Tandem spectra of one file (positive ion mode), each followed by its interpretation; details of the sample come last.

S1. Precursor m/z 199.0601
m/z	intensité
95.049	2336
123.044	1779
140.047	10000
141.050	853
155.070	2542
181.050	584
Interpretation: Syringic acid, C9H10O5, [M+H]+, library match (level 2). SMILES O=C(O)c1cc(OC)c(O)c(OC)c1. Compound class: Benzenoids > Benzene and substituted derivatives. Observed at 2.1 min.
Peak formulas, by exact mass: 181.050: C9H9O4+; 155.070: C8H11O3+; 140.047: C7H8O3+•; 123.044: C7H7O2+; 95.049: C6H7O+

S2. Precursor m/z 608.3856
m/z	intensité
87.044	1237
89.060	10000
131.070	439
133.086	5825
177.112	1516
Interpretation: C26H54O14, [M+NH4]+: HO-PEG13-OH or an isomer (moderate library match). OCCOCCOCCOCCOCCOCCOCCOCCOCCOCCOCCOCCOCCO. Observed at 2.1 min.
Peak formulas, by exact mass: 177.112: C8H17O4+; 133.086: C6H13O3+; 89.060: C4H9O2+; 87.044: C4H7O2+

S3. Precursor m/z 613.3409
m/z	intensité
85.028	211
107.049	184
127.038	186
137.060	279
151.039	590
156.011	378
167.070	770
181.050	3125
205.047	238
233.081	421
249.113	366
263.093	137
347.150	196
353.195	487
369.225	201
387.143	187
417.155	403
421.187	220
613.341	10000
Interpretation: HO-PEG13-OH, OCCOCCOCCOCCOCCOCCOCCOCCOCCOCCOCCOCCOCCO; C26H54O14, [M+Na]+. No standard was run. Class: Organooxygen compounds. This ion alone may not settle the call. (p = 0.91). Observed at 2.1 min.
Peak formulas, by exact mass: 613.341: C26H54NaO14+ (precursor); 249.113: C14H17O4+; 233.081: C13H13O4+; 181.050: C9H9O4+; 167.070: C9H11O3+; 151.039: C8H7O3+; 137.060: C8H9O2+; 127.038: C6H7O3+; 107.049: C7H7O+; 85.028: C4H5O2+

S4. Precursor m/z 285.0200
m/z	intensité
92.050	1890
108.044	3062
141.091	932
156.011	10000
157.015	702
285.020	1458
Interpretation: Neutral formula C10H9ClN4O2S ([M+H]+); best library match Sulfachloropyridazine, SMILES Nc1ccc(S(=O)(=O)Nc2ccc(Cl)nn2)cc1. The spectrum does not separate it from Sulfaclozine (Nc1ccc(S(=O)(=O)Nc2cncc(Cl)n2)cc1). (Benzenoids > Benzene and substituted derivatives). Observed at 2.1 min.
Peak formulas, by exact mass: 285.020: C10H10ClN4O2S+ (precursor); 156.011: C6H6NO2S+; 108.044: C6H6NO+; 92.050: C6H6N+

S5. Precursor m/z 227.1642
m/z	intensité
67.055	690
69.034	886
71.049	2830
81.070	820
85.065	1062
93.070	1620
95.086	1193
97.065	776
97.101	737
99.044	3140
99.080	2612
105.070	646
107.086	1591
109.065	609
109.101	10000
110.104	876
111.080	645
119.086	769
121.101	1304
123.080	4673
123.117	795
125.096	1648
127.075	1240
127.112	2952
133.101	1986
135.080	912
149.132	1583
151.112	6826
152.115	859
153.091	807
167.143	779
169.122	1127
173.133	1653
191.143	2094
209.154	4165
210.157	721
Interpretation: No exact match. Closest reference: 7-methylidene-10-oxo-4-propan-2-ylundec-5-enoic acid, C=C(C=CC(CCC(=O)O)C(C)C)CCC(C)=O ([M+H]+ 253.1798), shifted by -26.0157 (-C2H2). Ion C13H23O3+, neutral C13H22O3. The scaffold is a hypothesis. Observed at 2.1 min.
Peak formulas, by exact mass: 209.154: C13H21O2+; 191.143: C13H19O+; 173.133: C13H17+; 169.122: C10H17O2+; 167.143: C11H19O+; 153.091: C9H13O2+; 151.112: C10H15O+; 149.132: C11H17+; 133.101: C10H13+; 127.112: C8H15O+; 127.075: C7H11O2+; 123.117: C9H15+; 121.101: C9H13+; 119.086: C9H11+; 111.080: C7H11O+; 109.101: C8H13+; 109.065: C7H9O+; 107.086: C8H11+; 105.070: C8H9+; 99.044: C5H7O2+; 97.065: C6H9O+; 95.086: C7H11+; 93.070: C7H9+; 85.065: C5H9O+; 81.070: C6H9+; 71.049: C4H7O+; 67.055: C5H7+

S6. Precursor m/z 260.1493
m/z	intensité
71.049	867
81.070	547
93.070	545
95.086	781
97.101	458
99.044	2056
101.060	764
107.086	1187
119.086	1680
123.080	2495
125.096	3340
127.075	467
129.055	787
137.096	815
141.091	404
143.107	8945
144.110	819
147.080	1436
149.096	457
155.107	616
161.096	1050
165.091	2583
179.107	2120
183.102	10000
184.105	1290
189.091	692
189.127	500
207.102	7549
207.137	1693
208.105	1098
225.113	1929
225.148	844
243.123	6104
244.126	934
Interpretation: C12H22NO5+; most likely C12H18O5 as [M+NH4]+. No structure assigned. (p = 0.99). Observed at 2.1 min.
Peak formulas, by exact mass: 243.123: C12H19O5+; 225.113: C12H17O4+; 207.102: C12H15O3+; 189.091: C12H13O2+; 183.102: C10H15O3+; 179.107: C11H15O2+; 165.091: C10H13O2+; 161.096: C11H13O+; 155.107: C9H15O2+; 149.096: C10H13O+; 147.080: C10H11O+; 143.107: C8H15O2+; 141.091: C8H13O2+; 137.096: C9H13O+; 129.055: C6H9O3+; 127.075: C7H11O2+; 125.096: C8H13O+; 119.086: C9H11+; 107.086: C8H11+; 101.060: C5H9O2+; 99.044: C5H7O2+; 97.101: C7H13+; 95.086: C7H11+; 93.070: C7H9+; 81.070: C6H9+; 71.049: C4H7O+

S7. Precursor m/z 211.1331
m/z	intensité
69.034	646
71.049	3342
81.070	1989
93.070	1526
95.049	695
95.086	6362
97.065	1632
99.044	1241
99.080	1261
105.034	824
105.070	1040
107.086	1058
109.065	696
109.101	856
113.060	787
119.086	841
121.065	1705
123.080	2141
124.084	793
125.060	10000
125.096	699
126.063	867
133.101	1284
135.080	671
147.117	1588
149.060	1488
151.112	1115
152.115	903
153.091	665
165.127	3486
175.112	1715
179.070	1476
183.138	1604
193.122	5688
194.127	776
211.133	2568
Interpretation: Ion formula C12H19O3+; adduct and structure open. (p = 1.00). Observed at 2.1 min.
Peak formulas, by exact mass: 211.133: C12H19O3+ (precursor); 193.122: C12H17O2+; 183.138: C11H19O2+; 175.112: C12H15O+; 165.127: C11H17O+; 153.091: C9H13O2+; 151.112: C10H15O+; 149.060: C9H9O2+; 147.117: C11H15+; 135.080: C9H11O+; 133.101: C10H13+; 125.096: C8H13O+; 125.060: C7H9O2+; 121.065: C8H9O+; 119.086: C9H11+; 113.060: C6H9O2+; 109.101: C8H13+; 109.065: C7H9O+; 107.086: C8H11+; 105.070: C8H9+; 105.034: C7H5O+; 99.080: C6H11O+; 99.044: C5H7O2+; 97.065: C6H9O+; 95.086: C7H11+; 95.049: C6H7O+; 93.070: C7H9+; 81.070: C6H9+; 71.049: C4H7O+; 69.034: C4H5O+

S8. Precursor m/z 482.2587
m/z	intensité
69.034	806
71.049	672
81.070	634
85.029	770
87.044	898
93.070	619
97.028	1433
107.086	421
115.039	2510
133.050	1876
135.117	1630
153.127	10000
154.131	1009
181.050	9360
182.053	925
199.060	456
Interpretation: C21H40NO11+; most likely C21H36O11 as [M+NH4]+. No structure assigned. (p = 0.98). Observed at 2.2 min.
Peak formulas, by exact mass: 199.060: C9H11O5+; 181.050: C9H9O4+; 153.127: C10H17O+; 135.117: C10H15+; 133.050: C5H9O4+; 115.039: C5H7O3+; 107.086: C8H11+; 97.028: C5H5O2+; 93.070: C7H9+; 87.044: C4H7O2+; 85.029: C4H5O2+; 81.070: C6H9+; 71.049: C4H7O+; 69.034: C4H5O+

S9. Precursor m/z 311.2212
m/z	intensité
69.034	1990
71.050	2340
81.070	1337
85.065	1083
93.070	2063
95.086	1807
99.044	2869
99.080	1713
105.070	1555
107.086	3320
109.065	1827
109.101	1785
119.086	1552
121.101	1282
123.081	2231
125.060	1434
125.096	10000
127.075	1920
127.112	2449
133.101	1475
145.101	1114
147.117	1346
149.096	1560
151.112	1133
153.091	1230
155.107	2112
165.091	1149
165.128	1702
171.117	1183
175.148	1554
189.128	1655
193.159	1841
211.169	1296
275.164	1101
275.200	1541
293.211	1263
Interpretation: Ion formula C18H31O4+; adduct and structure open. (p = 1.00). Observed at 2.2 min.
Peak formulas, by exact mass: 293.211: C18H29O3+; 275.200: C18H27O2+; 211.169: C13H23O2+; 193.159: C13H21O+; 175.148: C13H19+; 171.117: C13H15+; 165.128: C11H17O+; 165.091: C10H13O2+; 155.107: C9H15O2+; 153.091: C9H13O2+; 151.112: C10H15O+; 149.096: C10H13O+; 147.117: C11H15+; 145.101: C11H13+; 133.101: C10H13+; 127.112: C8H15O+; 127.075: C7H11O2+; 125.096: C8H13O+; 125.060: C7H9O2+; 121.101: C9H13+; 119.086: C9H11+; 109.101: C8H13+; 109.065: C7H9O+; 107.086: C8H11+; 105.070: C8H9+; 99.080: C6H11O+; 99.044: C5H7O2+; 95.086: C7H11+; 93.070: C7H9+; 85.065: C5H9O+; 81.070: C6H9+; 71.050: C4H7O+; 69.034: C4H5O+

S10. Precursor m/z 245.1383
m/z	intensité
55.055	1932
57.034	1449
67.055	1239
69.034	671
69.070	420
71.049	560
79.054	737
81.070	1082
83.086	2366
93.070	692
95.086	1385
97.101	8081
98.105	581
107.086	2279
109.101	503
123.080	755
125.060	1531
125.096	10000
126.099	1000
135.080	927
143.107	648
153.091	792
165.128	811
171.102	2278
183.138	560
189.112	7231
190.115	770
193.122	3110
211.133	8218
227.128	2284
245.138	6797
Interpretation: Ion formula C12H21O5+; adduct and structure open. (p = 1.00). Observed at 2.2 min.
Peak formulas, by exact mass: 245.138: C12H21O5+ (precursor); 227.128: C12H19O4+; 189.112: C9H17O4+; 183.138: C11H19O2+; 171.102: C9H15O3+; 165.128: C11H17O+; 153.091: C9H13O2+; 143.107: C8H15O2+; 135.080: C9H11O+; 125.096: C8H13O+; 125.060: C7H9O2+; 109.101: C8H13+; 107.086: C8H11+; 97.101: C7H13+; 95.086: C7H11+; 93.070: C7H9+; 83.086: C6H11+; 81.070: C6H9+; 79.054: C6H7+; 71.049: C4H7O+; 69.070: C5H9+; 69.034: C4H5O+; 67.055: C5H7+; 57.034: C3H5O+; 55.055: C4H7+

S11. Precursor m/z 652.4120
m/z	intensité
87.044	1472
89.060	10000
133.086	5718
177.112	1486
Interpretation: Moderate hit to HO-PEG14-OH, O(CCO)CCOCCOCCOCCOCCOCCOCCOCCOCCOCCOCCOCCOCCO; C28H58O15 as [M+NH4]+. The formula is firmer than the structure. Observed at 2.2 min.
Peak formulas, by exact mass: 177.112: C8H17O4+; 133.086: C6H13O3+; 89.060: C4H9O2+; 87.044: C4H7O2+

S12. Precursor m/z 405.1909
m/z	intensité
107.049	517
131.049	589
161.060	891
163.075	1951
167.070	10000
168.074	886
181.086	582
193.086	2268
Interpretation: Ion formula C22H29O7+; adduct and structure open. (p = 1.00). Observed at 2.2 min.
Peak formulas, by exact mass: 193.086: C11H13O3+; 181.086: C10H13O3+; 167.070: C9H11O3+; 163.075: C10H11O2+; 161.060: C10H9O2+; 131.049: C9H7O+; 107.049: C7H7O+

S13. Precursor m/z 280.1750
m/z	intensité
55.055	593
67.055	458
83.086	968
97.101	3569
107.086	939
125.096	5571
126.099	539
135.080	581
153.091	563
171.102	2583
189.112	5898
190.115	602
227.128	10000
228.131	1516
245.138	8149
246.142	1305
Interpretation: C12H26NO6+; most likely C12H22O6 as [M+NH4]+. No structure assigned. (p = 1.00). Observed at 2.2 min.
Peak formulas, by exact mass: 245.138: C12H21O5+; 227.128: C12H19O4+; 189.112: C9H17O4+; 171.102: C9H15O3+; 153.091: C9H13O2+; 135.080: C9H11O+; 125.096: C8H13O+; 107.086: C8H11+; 97.101: C7H13+; 83.086: C6H11+; 67.055: C5H7+; 55.055: C4H7+

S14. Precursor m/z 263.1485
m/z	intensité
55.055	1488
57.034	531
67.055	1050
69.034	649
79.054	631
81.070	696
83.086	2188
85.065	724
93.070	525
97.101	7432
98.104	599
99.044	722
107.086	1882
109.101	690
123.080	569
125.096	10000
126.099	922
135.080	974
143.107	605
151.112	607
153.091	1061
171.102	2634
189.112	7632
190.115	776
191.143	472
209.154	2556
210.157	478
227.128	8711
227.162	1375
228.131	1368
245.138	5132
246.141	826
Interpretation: [M+H]+ of C12H22O6. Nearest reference: MG 9:1;O2; the fit is partial. Belongs to monoacylglycerol. Observed at 2.2 min.
Peak formulas, by exact mass: 245.138: C12H21O5+; 227.128: C12H19O4+; 189.112: C9H17O4+; 171.102: C9H15O3+; 153.091: C9H13O2+; 143.107: C8H15O2+; 135.080: C9H11O+; 125.096: C8H13O+; 109.101: C8H13+; 107.086: C8H11+; 97.101: C7H13+; 93.070: C7H9+; 83.086: C6H11+; 81.070: C6H9+; 79.054: C6H7+; 69.034: C4H5O+; 67.055: C5H7+; 57.034: C3H5O+; 55.055: C4H7+

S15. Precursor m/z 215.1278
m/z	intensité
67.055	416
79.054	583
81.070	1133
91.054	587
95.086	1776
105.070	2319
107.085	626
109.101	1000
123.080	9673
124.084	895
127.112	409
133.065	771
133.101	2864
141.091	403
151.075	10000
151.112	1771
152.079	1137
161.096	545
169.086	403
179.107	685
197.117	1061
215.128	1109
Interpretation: Ion formula C11H19O4+; adduct and structure open. (p = 1.00). Observed at 2.3 min.
Peak formulas, by exact mass: 215.128: C11H19O4+ (precursor); 197.117: C11H17O3+; 179.107: C11H15O2+; 169.086: C9H13O3+; 161.096: C11H13O+; 151.112: C10H15O+; 151.075: C9H11O2+; 141.091: C8H13O2+; 133.101: C10H13+; 133.065: C9H9O+; 127.112: C8H15O+; 109.101: C8H13+; 107.085: C8H11+; 105.070: C8H9+; 95.086: C7H11+; 91.054: C7H7+; 81.070: C6H9+; 79.054: C6H7+; 67.055: C5H7+

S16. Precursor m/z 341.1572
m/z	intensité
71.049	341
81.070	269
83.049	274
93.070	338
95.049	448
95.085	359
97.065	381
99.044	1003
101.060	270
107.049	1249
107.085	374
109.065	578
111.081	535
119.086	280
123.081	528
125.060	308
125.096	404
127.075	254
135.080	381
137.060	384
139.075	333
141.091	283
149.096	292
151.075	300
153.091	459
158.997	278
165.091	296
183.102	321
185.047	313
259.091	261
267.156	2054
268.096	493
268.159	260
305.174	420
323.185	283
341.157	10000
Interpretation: Ion formula C15H26NaO7+; adduct and structure open. This ion alone may not settle the call. (p = 0.91). Observed at 2.3 min.
Peak formulas, by exact mass: 341.157: C15H26NaO7+ (precursor); 267.156: C13H24NaO4+; 183.102: C10H15O3+; 165.091: C10H13O2+; 153.091: C9H13O2+; 151.075: C9H11O2+; 149.096: C10H13O+; 141.091: C8H13O2+; 139.075: C8H11O2+; 137.060: C8H9O2+; 135.080: C9H11O+; 127.075: C7H11O2+; 125.096: C8H13O+; 125.060: C7H9O2+; 119.086: C9H11+; 111.081: C7H11O+; 109.065: C7H9O+; 107.085: C8H11+; 107.049: C7H7O+; 101.060: C5H9O2+; 99.044: C5H7O2+; 97.065: C6H9O+; 95.085: C7H11+; 95.049: C6H7O+; 93.070: C7H9+; 83.049: C5H7O+; 81.070: C6H9+; 71.049: C4H7O+

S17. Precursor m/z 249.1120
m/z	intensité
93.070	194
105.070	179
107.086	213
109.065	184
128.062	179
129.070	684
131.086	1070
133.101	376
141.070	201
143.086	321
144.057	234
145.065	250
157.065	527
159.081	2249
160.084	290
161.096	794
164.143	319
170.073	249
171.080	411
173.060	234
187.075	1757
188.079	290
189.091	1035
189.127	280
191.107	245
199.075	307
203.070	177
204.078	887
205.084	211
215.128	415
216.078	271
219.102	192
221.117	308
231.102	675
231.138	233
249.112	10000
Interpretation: Ion formula C14H17O4+; adduct and structure open. (p = 1.00). Observed at 2.3 min.
Peak formulas, by exact mass: 249.112: C14H17O4+ (precursor); 231.102: C14H15O3+; 221.117: C13H17O3+; 219.102: C13H15O3+; 216.078: C13H12O3+•; 204.078: C12H12O3+•; 203.070: C12H11O3+; 199.075: C13H11O2+; 191.107: C12H15O2+; 189.091: C12H13O2+; 187.075: C12H11O2+; 173.060: C11H9O2+; 171.080: C12H11O+; 170.073: C12H10O+•; 161.096: C11H13O+; 159.081: C11H11O+; 157.065: C11H9O+; 145.065: C10H9O+; 144.057: C10H8O+•; 143.086: C11H11+; 141.070: C11H9+; 133.101: C10H13+; 131.086: C10H11+; 129.070: C10H9+; 109.065: C7H9O+; 107.086: C8H11+; 105.070: C8H9+; 93.070: C7H9+

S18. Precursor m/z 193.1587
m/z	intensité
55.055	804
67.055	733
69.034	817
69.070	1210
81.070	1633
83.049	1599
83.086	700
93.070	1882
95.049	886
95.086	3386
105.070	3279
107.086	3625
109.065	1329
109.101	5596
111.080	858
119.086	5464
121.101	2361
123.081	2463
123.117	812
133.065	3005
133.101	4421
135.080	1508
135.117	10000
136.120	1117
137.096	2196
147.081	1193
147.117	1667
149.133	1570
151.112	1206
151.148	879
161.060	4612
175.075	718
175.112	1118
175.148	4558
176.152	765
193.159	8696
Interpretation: Ion formula C13H21O+; adduct and structure open. (p = 1.00). Observed at 2.3 min.
Peak formulas, by exact mass: 193.159: C13H21O+ (precursor); 175.148: C13H19+; 151.148: C11H19+; 151.112: C10H15O+; 149.133: C11H17+; 147.117: C11H15+; 137.096: C9H13O+; 135.117: C10H15+; 135.080: C9H11O+; 133.101: C10H13+; 123.117: C9H15+; 121.101: C9H13+; 119.086: C9H11+; 111.080: C7H11O+; 109.101: C8H13+; 109.065: C7H9O+; 107.086: C8H11+; 105.070: C8H9+; 95.086: C7H11+; 95.049: C6H7O+; 93.070: C7H9+; 83.086: C6H11+; 83.049: C5H7O+; 81.070: C6H9+; 69.070: C5H9+; 69.034: C4H5O+; 67.055: C5H7+; 55.055: C4H7+

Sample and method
Species: Homo sapiens
Instrument: Q Exactive
Time: day 5
Extract: ethanol-water (9:1)
Method: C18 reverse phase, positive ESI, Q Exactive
Material: arm skin swab
